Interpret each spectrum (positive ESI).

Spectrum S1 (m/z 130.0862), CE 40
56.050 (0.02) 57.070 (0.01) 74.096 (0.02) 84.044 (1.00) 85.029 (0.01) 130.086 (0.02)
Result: Ion formula C6H12NO2+; adduct and structure open. May be an in-source fragment. (p = 1.00). Retention time: 10.7 min.
Assigned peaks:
- 84.044 = C4H6NO+ loss of C2H6O
- 130.086 = C6H12NO2+ (precursor)

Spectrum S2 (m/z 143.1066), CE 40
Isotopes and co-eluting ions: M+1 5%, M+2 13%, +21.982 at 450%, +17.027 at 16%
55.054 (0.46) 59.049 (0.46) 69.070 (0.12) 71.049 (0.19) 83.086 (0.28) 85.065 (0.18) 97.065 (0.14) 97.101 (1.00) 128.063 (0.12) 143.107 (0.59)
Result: Ion C8H15O2+, likely [M+H]+ of C8H14O2; structure open. (p = 0.75). Retention time: 10.7 min.
Assigned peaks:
- 55.054 = C4H7+ loss of C4H8O2
- 59.049 = C3H7O+ loss of C5H8O
- 69.070 = C5H9+ loss of C3H6O2
- 71.049 = C4H7O+ loss of C4H8O
- 83.086 = C6H11+ loss of C2H4O2
- 85.065 = C5H9O+ loss of C3H6O
- 97.065 = C6H9O+ loss of C2H6O
- 97.101 = C7H13+ loss of CH2O2
- 143.107 = C8H15O2+ (precursor)

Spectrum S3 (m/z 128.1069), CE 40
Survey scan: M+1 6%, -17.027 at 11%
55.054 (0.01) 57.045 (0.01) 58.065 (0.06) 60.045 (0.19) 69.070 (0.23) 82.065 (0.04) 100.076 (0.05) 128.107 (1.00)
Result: Ion formula C7H14NO+; adduct and structure open. (p = 1.00). Retention time: 10.7 min.
Assigned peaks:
- 55.054 = C4H7+ loss of C3H7NO
- 58.065 = C3H8N+ loss of C4H6O
- 60.045 = C2H6NO+ loss of C5H8
- 69.070 = C5H9+ loss of C2H5NO
- 82.065 = C5H8N+ loss of C2H6O
- 100.076 = C5H10NO+ loss of C2H4
- 128.107 = C7H14NO+ (precursor)

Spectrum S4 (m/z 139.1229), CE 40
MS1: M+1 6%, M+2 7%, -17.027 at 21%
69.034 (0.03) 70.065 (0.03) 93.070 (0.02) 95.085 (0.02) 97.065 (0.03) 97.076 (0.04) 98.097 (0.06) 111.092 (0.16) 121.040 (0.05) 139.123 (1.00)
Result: Ion formula C8H15N2+; adduct and structure open. (p = 1.00). Retention time: 10.7 min.
Assigned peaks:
- 70.065 = C4H8N+ loss of C4H7N
- 93.070 = C7H9+ loss of CH6N2
- 95.085 = C7H11+ loss of CH4N2
- 97.076 = C5H9N2+ loss of C3H6
- 98.097 = C6H12N+ loss of C2H3N
- 111.092 = C6H11N2+ loss of C2H4
- 139.123 = C8H15N2+ (precursor)

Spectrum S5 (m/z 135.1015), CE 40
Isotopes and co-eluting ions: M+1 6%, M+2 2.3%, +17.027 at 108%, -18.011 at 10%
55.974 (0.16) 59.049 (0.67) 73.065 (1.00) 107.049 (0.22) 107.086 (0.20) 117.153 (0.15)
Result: Ion C6H15O3+, likely [M+H]+ of C6H14O3; structure open. Likely class: Organooxygen compounds. (p = 0.98). Retention time: 10.8 min.
Assigned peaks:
- 59.049 = C3H7O+ loss of C3H8O2
- 73.065 = C4H9O+ loss of C2H6O2

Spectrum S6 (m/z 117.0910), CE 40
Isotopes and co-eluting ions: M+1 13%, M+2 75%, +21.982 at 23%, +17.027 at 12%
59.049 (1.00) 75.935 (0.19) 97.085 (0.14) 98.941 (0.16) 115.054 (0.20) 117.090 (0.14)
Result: Ion formula C6H13O2+; adduct and structure open. (p = 1.00). Retention time: 10.8 min.
Assigned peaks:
- 59.049 = C3H7O+ loss of C3H6O
- 117.090 = C6H13O2+ (precursor)

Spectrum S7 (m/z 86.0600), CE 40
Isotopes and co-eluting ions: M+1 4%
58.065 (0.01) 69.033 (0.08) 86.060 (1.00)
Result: Ion formula C4H8NO+; adduct and structure open. (p = 1.00). Retention time: 10.8 min.
Assigned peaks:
- 58.065 = C3H8N+ loss of CO
- 69.033 = C4H5O+ loss of NH3
- 86.060 = C4H8NO+ (precursor)

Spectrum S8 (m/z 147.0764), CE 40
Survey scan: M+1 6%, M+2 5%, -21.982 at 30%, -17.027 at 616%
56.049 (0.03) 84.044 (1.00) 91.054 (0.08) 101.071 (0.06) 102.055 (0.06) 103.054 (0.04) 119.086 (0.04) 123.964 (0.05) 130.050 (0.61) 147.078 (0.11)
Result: Putatively Glutamine (C5H10N2O3, [M+H]+): NC(=O)CCC(N)C(=O)O Stereochemistry is not determined. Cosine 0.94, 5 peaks. Retention time: 10.8 min.
Assigned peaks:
- 56.049 = C3H6N+ loss of C2H5NO3
- 84.044 = C4H6NO+ loss of CH5NO2
- 101.071 = C4H9N2O+ loss of CH2O2
- 102.055 = C4H8NO2+ loss of CH3NO
- 130.050 = C5H8NO3+ loss of NH3

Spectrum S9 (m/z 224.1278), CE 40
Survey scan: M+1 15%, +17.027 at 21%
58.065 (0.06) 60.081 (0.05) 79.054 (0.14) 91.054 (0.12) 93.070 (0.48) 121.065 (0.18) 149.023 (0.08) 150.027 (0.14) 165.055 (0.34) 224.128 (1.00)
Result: Ion formula C12H18NO3+; adduct and structure open. (p = 1.00). Retention time: 10.8 min.
Possible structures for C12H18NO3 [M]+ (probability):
- tyrosine betaine, C[N+](C)(C)C(Cc1ccc(O)cc1)C(=O)O (0.10)
- C[N+](C)(C)CC(OC(=O)O)c1ccccc1 (in silico) (0.05)
- not listed (0.85)
Assigned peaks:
- 58.065 = C3H8N+ loss of C9H10O3
- 60.081 = C3H10N+ loss of C9H8O3
- 79.054 = C6H7+ loss of C6H11NO3
- 91.054 = C7H7+ loss of C5H11NO3
- 93.070 = C7H9+ loss of C5H9NO3
- 121.065 = C8H9O+ loss of C4H9NO2
- 165.055 = C9H9O3+ loss of C3H9N
- 224.128 = C12H18NO3+ (precursor)

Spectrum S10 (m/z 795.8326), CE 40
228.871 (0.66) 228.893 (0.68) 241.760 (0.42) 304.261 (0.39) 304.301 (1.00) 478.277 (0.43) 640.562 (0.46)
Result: Unassigned. Retention time: 10.8 min.

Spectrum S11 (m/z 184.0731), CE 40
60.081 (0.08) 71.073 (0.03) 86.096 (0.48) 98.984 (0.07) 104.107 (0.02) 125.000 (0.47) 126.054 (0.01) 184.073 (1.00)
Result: Ion formula C5H15NO4P+; adduct and structure open. (p = 1.00). Retention time: 10.9 min.
Assigned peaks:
- 60.081 = C3H10N+ loss of C2H5O4P
- 86.096 = C5H12N+ loss of H3PO4
- 98.984 = H4O4P+ loss of C5H11N
- 104.107 = C5H14NO+ loss of HPO3
- 125.000 = C2H6O4P+ loss of C3H9N
- 184.073 = C5H15NO4P+ (precursor)

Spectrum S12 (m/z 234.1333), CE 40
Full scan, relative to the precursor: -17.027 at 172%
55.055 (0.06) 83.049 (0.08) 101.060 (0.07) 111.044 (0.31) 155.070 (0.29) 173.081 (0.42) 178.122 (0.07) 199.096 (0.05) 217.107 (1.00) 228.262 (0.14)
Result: Ion formula C10H20NO5+; adduct and structure open. (p = 1.00). Retention time: 10.9 min.
Assigned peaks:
- 55.055 = C4H7+ loss of C6H13NO5
- 83.049 = C5H7O+ loss of C5H13NO4
- 101.060 = C5H9O2+ loss of C5H11NO3
- 111.044 = C6H7O2+ loss of C4H13NO3
- 155.070 = C8H11O3+ loss of C2H9NO2
- 173.081 = C8H13O4+ loss of C2H7NO
- 199.096 = C10H15O4+ loss of H2O + NH3
- 217.107 = C10H17O5+ loss of NH3

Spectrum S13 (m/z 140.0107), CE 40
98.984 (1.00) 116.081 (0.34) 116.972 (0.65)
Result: Ion formula C2H7NO4P+; adduct and structure open. (p = 0.95). Retention time: 10.9 min.
Assigned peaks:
- 98.984 = H4O4P+ loss of C2H3N

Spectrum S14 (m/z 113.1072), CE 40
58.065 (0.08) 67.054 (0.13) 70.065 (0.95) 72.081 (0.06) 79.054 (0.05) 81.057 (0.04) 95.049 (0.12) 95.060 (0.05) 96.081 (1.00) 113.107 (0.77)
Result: Ion C6H13N2+, likely [M+H]+ of C6H12N2; structure open. (p = 0.95). Retention time: 10.9 min.
Assigned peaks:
- 58.065 = C3H8N+ loss of C3H5N
- 67.054 = C5H7+ loss of CH6N2
- 70.065 = C4H8N+ loss of C2H5N
- 72.081 = C4H10N+ loss of C2H3N
- 96.081 = C6H10N+ loss of NH3
- 113.107 = C6H13N2+ (precursor)

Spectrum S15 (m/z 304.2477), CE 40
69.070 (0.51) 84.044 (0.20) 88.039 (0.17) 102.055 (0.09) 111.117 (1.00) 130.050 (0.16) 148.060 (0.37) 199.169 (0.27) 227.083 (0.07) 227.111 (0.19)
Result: Ion formula C16H34NO4+; adduct and structure open. (p = 1.00). Retention time: 10.9 min.
Assigned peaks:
- 69.070 = C5H9+
- 111.117 = C8H15+ loss of C8H19NO4
- 199.169 = C12H23O2+ loss of C4H11NO2

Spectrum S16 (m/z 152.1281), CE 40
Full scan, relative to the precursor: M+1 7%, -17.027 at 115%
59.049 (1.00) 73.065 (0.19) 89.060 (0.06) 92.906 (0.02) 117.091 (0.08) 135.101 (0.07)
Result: Ion C6H18NO3+, likely [M+NH4]+ of C6H14O3; structure open. Likely class: Organooxygen compounds. (p = 0.98). Retention time: 10.9 min.
Assigned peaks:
- 59.049 = C3H7O+ loss of C3H11NO2
- 73.065 = C4H9O+ loss of C2H9NO2
- 89.060 = C4H9O2+ loss of C2H9NO
- 117.091 = C6H13O2+ loss of H2O + NH3
- 135.101 = C6H15O3+ loss of NH3

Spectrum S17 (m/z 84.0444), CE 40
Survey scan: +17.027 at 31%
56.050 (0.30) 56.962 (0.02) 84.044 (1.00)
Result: Ion formula C4H6NO+; adduct and structure open. May be an in-source fragment. (p = 0.96). Retention time: 10.9 min.
Assigned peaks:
- 56.050 = C3H6N+ loss of CO
- 84.044 = C4H6NO+ (precursor)

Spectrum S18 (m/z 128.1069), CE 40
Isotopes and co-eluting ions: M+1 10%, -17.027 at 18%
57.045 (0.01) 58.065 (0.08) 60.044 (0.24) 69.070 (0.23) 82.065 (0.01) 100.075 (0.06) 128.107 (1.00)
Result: Ion formula C7H14NO+; adduct and structure open. (p = 1.00). Retention time: 10.9 min.
Assigned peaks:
- 58.065 = C3H8N+ loss of C4H6O
- 60.044 = C2H6NO+ loss of C5H8
- 69.070 = C5H9+ loss of C2H5NO
- 82.065 = C5H8N+ loss of C2H6O
- 100.075 = C5H10NO+ loss of C2H4
- 128.107 = C7H14NO+ (precursor)

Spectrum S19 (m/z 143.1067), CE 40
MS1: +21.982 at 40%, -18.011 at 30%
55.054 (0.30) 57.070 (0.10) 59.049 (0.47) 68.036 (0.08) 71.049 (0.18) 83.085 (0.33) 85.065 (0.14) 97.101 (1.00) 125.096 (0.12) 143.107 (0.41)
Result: Ion C8H15O2+, likely [M+H]+ of C8H14O2; structure open. (p = 0.75). Retention time: 10.9 min.
Assigned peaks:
- 55.054 = C4H7+ loss of C4H8O2
- 57.070 = C4H9+ loss of C4H6O2
- 59.049 = C3H7O+ loss of C5H8O
- 71.049 = C4H7O+ loss of C4H8O
- 83.085 = C6H11+ loss of C2H4O2
- 85.065 = C5H9O+ loss of C3H6O
- 97.101 = C7H13+ loss of CH2O2
- 125.096 = C8H13O+ loss of H2O
- 143.107 = C8H15O2+ (precursor)

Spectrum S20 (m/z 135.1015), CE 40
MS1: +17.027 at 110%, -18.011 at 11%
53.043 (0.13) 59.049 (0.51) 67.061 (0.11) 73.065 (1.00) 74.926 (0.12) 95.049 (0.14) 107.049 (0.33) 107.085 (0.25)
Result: Ion C6H15O3+, likely [M+H]+ of C6H14O3; structure open. (p = 0.98). Retention time: 10.9 min.
Assigned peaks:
- 59.049 = C3H7O+ loss of C3H8O2
- 73.065 = C4H9O+ loss of C2H6O2

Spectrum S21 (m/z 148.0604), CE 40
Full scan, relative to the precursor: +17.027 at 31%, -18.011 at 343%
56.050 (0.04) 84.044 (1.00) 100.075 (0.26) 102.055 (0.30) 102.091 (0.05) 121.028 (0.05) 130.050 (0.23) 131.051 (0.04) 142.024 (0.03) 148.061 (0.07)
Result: Level 2: glutamic acid | C5H9NO4 | [M+H]+ | NC(CCC(=O)O)C(=O)O. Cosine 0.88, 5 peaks. May be an in-source fragment of S15. Retention time: 10.9 min.
Assigned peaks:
- 56.050 = C3H6N+ loss of C2H4O4
- 84.044 = C4H6NO+ loss of CH2O2 + H2O
- 102.055 = C4H8NO2+ loss of CH2O2
- 130.050 = C5H8NO3+ loss of H2O
- 148.061 = C5H10NO4+ (precursor)

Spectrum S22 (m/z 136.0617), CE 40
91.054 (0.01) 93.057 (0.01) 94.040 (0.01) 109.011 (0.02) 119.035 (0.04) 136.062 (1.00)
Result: Ion formula C5H6N5+; adduct and structure open. (p = 1.00). Retention time: 10.9 min.
Assigned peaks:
- 94.040 = C4H4N3+ loss of CH2N2
- 119.035 = C5H3N4+ loss of NH3
- 136.062 = C5H6N5+ (precursor)

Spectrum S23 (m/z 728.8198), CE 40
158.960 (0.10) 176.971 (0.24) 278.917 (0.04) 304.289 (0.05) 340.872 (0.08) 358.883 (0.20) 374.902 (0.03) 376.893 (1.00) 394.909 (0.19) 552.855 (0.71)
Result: No confident match or formula. Retention time: 10.9 min.

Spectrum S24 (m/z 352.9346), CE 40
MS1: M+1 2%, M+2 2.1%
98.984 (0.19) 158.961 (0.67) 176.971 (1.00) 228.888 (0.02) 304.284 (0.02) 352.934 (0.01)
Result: Unknown. Retention time: 11.0 min.

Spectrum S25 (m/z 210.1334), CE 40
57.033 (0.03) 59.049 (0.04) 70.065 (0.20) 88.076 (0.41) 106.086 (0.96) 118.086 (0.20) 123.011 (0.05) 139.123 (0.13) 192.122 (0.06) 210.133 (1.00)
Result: Ion formula C8H20NO5+; adduct and structure open. (p = 1.00). Retention time: 11.0 min.
Assigned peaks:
- 59.049 = C3H7O+ loss of C5H13NO4
- 70.065 = C4H8N+ loss of C4H12O5
- 88.076 = C4H10NO+ loss of C4H10O4
- 106.086 = C4H12NO2+ loss of C4H8O3
- 118.086 = C5H12NO2+ loss of C3H8O3
- 192.122 = C8H18NO4+ loss of H2O
- 210.133 = C8H20NO5+ (precursor)

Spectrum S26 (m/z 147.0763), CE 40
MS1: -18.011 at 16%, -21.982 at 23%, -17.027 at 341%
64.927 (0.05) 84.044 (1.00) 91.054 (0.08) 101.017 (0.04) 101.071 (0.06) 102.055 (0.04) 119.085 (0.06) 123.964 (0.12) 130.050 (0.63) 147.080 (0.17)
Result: [M+H]+ of Glutamine (C5H10N2O3); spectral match. NC(=O)CCC(N)C(=O)O. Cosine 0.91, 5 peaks. Retention time: 11.0 min.
Assigned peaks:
- 84.044 = C4H6NO+ loss of CH5NO2
- 101.071 = C4H9N2O+ loss of CH2O2
- 102.055 = C4H8NO2+ loss of CH3NO
- 130.050 = C5H8NO3+ loss of NH3

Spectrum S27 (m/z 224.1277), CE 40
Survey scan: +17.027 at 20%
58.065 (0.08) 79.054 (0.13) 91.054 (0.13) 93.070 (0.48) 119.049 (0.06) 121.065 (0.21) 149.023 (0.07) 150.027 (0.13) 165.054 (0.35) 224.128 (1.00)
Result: Ion formula C12H18NO3+; adduct and structure open. (p = 1.00). Retention time: 11.0 min.
Possible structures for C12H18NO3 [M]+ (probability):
- tyrosine betaine, C[N+](C)(C)C(Cc1ccc(O)cc1)C(=O)O (0.10)
- C[N+](C)(C)CC(OC(=O)O)c1ccccc1 (in silico) (0.05)
- not listed (0.85)
Assigned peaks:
- 58.065 = C3H8N+ loss of C9H10O3
- 79.054 = C6H7+ loss of C6H11NO3
- 91.054 = C7H7+ loss of C5H11NO3
- 93.070 = C7H9+ loss of C5H9NO3
- 119.049 = C8H7O+ loss of C4H11NO2
- 121.065 = C8H9O+ loss of C4H9NO2
- 165.054 = C9H9O3+ loss of C3H9N
- 224.128 = C12H18NO3+ (precursor)

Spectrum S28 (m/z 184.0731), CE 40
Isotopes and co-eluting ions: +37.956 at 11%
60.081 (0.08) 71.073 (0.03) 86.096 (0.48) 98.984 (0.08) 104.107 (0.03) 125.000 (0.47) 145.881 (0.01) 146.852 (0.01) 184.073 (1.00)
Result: Ion formula C5H15NO4P+; adduct and structure open. (p = 1.00). Retention time: 11.0 min.
Assigned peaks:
- 60.081 = C3H10N+ loss of C2H5O4P
- 86.096 = C5H12N+ loss of H3PO4
- 98.984 = H4O4P+ loss of C5H11N
- 104.107 = C5H14NO+ loss of HPO3
- 125.000 = C2H6O4P+ loss of C3H9N
- 184.073 = C5H15NO4P+ (precursor)

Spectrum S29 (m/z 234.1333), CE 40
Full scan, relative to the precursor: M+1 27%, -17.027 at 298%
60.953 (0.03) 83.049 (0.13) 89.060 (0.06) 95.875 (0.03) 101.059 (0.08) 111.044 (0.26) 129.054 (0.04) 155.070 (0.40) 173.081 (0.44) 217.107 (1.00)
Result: Ion formula C10H20NO5+; adduct and structure open. (p = 1.00). Retention time: 11.0 min.
Assigned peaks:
- 83.049 = C5H7O+ loss of C5H13NO4
- 89.060 = C4H9O2+ loss of C6H11NO3
- 101.059 = C5H9O2+ loss of C5H11NO3
- 111.044 = C6H7O2+ loss of C4H13NO3
- 155.070 = C8H11O3+ loss of C2H9NO2
- 173.081 = C8H13O4+ loss of C2H7NO
- 217.107 = C10H17O5+ loss of NH3

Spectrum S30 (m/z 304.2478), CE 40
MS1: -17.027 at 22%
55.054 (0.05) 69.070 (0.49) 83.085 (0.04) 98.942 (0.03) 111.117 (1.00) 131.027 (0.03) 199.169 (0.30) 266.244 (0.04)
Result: Ion formula C16H34NO4+; adduct and structure open. (p = 1.00). Retention time: 11.0 min.
Assigned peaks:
- 55.054 = C4H7+
- 69.070 = C5H9+
- 111.117 = C8H15+ loss of C8H19NO4
- 199.169 = C12H23O2+ loss of C4H11NO2

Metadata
Acquired on: Thermo Q Exactive HF-X Orbitrap
Run details: method: data-dependent MS/MS, positive mode; run type: pooled QC; material: Brain; chromatography: HILIC; SeQuant ZIC- pHILIC (150 x 2.1mm,5um)
Project: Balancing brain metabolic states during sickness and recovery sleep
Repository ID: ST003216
